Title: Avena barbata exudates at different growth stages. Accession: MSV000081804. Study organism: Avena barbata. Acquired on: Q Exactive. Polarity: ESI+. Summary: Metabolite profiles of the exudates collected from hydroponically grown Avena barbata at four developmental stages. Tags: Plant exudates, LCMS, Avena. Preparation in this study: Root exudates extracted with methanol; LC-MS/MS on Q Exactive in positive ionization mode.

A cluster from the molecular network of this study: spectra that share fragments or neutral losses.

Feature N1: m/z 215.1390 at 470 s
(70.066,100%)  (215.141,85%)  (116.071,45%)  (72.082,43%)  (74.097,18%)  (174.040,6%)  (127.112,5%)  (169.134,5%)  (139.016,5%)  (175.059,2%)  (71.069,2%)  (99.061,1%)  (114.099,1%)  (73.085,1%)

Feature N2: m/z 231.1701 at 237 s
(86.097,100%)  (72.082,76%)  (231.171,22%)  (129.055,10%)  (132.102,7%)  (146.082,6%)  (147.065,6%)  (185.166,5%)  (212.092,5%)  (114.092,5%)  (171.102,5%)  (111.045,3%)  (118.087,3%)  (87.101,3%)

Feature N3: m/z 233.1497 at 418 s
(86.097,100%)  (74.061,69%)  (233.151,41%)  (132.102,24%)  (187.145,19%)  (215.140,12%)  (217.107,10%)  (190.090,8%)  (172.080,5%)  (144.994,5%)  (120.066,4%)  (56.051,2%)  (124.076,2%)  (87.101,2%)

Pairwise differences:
N3 vs N2: delta m/z 1.980, +O -CH2
N2 vs N1: delta m/z 16.031, +CH4

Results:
N2: Level 3: C11H22N2O3 | [M+H]+ | Leucylvaline or isomer | CC(C)CC(N)C(=O)NC(C(=O)O)C(C)C Alternative with the same formula: ValylIsoleucine (CCC(C)C(NC(=O)C(N)C(C)C)C(=O)O). Belongs to Organic acids and derivatives > Carboxylic acids and derivatives.
N3: Tentative: Threonylleucine (C10H20N2O4, [M+H]+), CC(C)CC(NC(=O)C(N)C(C)O)C(=O)O, or a close isomer. The isomer Thr-Ile (CCC(C)C(NC(=O)C(N)C(C)O)C(=O)O) fits about as well. (Organic acids and derivatives / Carboxylic acids and derivatives)
N1: Formula C10H18N2O3, ion [M+H]+. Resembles H-Pro-Val-OH (CC(C)C(NC(=O)C1CCCN1)C(=O)O) but not peak for peak; possibly an isomer. Compound class: Organic acids and derivatives > Carboxylic acids and derivatives.
